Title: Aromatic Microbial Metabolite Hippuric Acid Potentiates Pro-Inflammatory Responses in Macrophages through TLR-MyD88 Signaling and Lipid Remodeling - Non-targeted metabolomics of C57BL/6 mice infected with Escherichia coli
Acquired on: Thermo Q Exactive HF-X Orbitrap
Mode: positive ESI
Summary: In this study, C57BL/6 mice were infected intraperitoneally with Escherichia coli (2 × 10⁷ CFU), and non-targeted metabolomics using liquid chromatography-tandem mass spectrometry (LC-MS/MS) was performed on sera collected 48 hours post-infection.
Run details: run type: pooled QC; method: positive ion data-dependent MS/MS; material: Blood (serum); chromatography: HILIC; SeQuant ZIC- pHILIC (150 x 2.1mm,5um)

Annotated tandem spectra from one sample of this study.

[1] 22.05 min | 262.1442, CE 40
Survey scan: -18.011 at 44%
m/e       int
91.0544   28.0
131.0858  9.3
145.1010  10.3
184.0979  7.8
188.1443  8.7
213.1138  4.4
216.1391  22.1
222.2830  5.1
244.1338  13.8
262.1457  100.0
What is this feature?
C15H20NO3+; most likely C15H19NO3 as [M+H]+. No structure assigned.
Annotated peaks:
91.0544 C7H7+
131.0858 C10H11+
145.1010 C11H13+
184.0979 C9H14NO3+ (loss of C6H6)
188.1443 C13H18N+ (loss of C2H2O3)
216.1391 C14H18NO+ (loss of CH2O2)
244.1338 C15H18NO2+ (loss of H2O)
262.1457 C15H20NO3+ (precursor)

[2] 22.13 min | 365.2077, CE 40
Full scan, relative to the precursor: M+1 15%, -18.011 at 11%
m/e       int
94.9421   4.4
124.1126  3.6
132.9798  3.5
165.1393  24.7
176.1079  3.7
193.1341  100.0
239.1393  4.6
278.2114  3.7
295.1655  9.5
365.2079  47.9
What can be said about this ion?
C19H29N2O5+ fits the precursor and fragments; [M+H]+ of C19H28N2O5. Structure not assigned.
Annotated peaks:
165.1393 C10H17N2+
193.1341 C11H17N2O+
239.1393 C12H19N2O3+
295.1655 C15H23N2O4+ (loss of C4H6O)
365.2079 C19H29N2O5+ (precursor)

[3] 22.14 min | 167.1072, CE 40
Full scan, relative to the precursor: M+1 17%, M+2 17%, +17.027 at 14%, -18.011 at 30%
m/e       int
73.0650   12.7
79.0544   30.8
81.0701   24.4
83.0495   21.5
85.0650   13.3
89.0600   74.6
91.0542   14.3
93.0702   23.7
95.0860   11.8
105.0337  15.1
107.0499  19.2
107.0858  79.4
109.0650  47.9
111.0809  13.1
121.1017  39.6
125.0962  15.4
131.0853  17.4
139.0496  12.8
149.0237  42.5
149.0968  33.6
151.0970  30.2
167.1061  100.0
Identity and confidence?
The ion is C10H15O2+.
Annotated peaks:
73.0650 C4H9O+ (loss of C6H6O)
79.0544 C6H7+ (loss of C4H8O2)
81.0701 C6H9+ (loss of C4H6O2)
83.0495 C5H7O+ (loss of C5H8O)
85.0650 C5H9O+ (loss of C5H6O)
91.0542 C7H7+ (loss of C3H8O2)
93.0702 C7H9+ (loss of C3H6O2)
95.0860 C7H11+ (loss of C3H4O2)
105.0337 C7H5O+ (loss of C3H10O)
107.0499 C7H7O+ (loss of C3H8O)
107.0858 C8H11+ (loss of C2H4O2)
109.0650 C7H9O+ (loss of C3H6O)
111.0809 C7H11O+ (loss of C3H4O)
121.1017 C9H13+ (loss of CH2O2)
125.0962 C8H13O+ (loss of C2H2O)
131.0853 C10H11+ (loss of 2 H2O)
149.0968 C10H13O+ (loss of H2O)
167.1061 C10H15O2+ (precursor)

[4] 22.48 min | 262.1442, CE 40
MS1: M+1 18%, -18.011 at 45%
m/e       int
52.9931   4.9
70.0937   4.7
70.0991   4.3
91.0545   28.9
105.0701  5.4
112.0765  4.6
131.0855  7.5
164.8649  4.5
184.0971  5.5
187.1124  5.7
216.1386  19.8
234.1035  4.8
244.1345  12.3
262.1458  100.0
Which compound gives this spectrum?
C15H20NO3+; most likely C15H19NO3 as [M+H]+. No structure assigned.
Annotated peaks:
91.0545 C7H7+
105.0701 C8H9+
112.0765 C6H10NO+
131.0855 C10H11+
184.0971 C9H14NO3+ (loss of C6H6)
187.1124 C13H15O+ (loss of C2H5NO2)
216.1386 C14H18NO+ (loss of CH2O2)
244.1345 C15H18NO2+ (loss of H2O)
262.1458 C15H20NO3+ (precursor)

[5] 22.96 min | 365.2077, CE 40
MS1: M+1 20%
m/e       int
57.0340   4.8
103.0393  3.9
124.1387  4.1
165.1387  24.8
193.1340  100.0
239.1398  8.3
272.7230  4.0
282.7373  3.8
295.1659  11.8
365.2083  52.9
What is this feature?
C19H29N2O5+ fits the precursor and fragments; [M+H]+ of C19H28N2O5. Structure not assigned.
Annotated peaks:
57.0340 C3H5O+
165.1387 C10H17N2+
193.1340 C11H17N2O+
239.1398 C12H19N2O3+
295.1659 C15H23N2O4+ (loss of C4H6O)
365.2083 C19H29N2O5+ (precursor)

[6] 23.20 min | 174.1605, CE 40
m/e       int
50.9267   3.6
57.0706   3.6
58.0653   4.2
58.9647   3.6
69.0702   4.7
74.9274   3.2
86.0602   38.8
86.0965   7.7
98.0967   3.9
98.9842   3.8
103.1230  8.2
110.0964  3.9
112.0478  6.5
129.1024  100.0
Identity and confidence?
The ion is C8H20N3O+.
Annotated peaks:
58.0653 C3H8N+
69.0702 C5H9+
86.0602 C4H8NO+ (loss of C4H12N2)
86.0965 C5H12N+ (loss of C3H8N2O)
103.1230 C5H15N2+ (loss of C3H5NO)
129.1024 C6H13N2O+ (loss of C2H7N)
Candidates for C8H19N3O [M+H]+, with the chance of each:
0.19 1-[3-(dimethylamino)propyl]-3-ethylurea, CCNC(=O)NCCCN(C)C
0.81 not listed

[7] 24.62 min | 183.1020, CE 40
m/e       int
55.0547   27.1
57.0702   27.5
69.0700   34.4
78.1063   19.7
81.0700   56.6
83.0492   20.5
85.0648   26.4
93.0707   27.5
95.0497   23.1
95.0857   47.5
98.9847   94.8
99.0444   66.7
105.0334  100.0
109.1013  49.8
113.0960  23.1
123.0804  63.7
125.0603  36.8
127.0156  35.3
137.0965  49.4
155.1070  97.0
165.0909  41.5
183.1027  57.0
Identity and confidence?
The ion is C10H15O3+.
Annotated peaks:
55.0547 C4H7+
57.0702 C4H9+
69.0700 C5H9+
81.0700 C6H9+
83.0492 C5H7O+
85.0648 C5H9O+ (loss of C5H6O2)
93.0707 C7H9+ (loss of C3H6O3)
95.0497 C6H7O+ (loss of C4H8O2)
95.0857 C7H11+ (loss of C3H4O3)
99.0444 C5H7O2+ (loss of C5H8O)
105.0334 C7H5O+ (loss of C3H10O2)
109.1013 C8H13+ (loss of C2H2O3)
113.0960 C7H13O+ (loss of C3H2O2)
123.0804 C8H11O+ (loss of C2H4O2)
125.0603 C7H9O2+ (loss of C3H6O)
137.0965 C9H13O+ (loss of CH2O2)
155.1070 C9H15O2+ (loss of CO)
165.0909 C10H13O2+ (loss of H2O)
183.1027 C10H15O3+ (precursor)

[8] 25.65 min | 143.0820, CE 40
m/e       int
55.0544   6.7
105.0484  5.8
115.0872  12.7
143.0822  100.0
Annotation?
The ion is C6H11N2O2+.
Annotated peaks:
55.0544 C4H7+ (loss of C2H4N2O2)
115.0872 C5H11N2O+ (loss of CO)
143.0822 C6H11N2O2+ (precursor)
Candidates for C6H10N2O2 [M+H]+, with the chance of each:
0.20 Cyclo(-Ala-Ala), CC1NC(=O)C(C)NC1=O
0.03 4,5-dimethyldiazinane-3,6-dione, CC1C(=O)NNC(=O)C1C
0.77 not listed
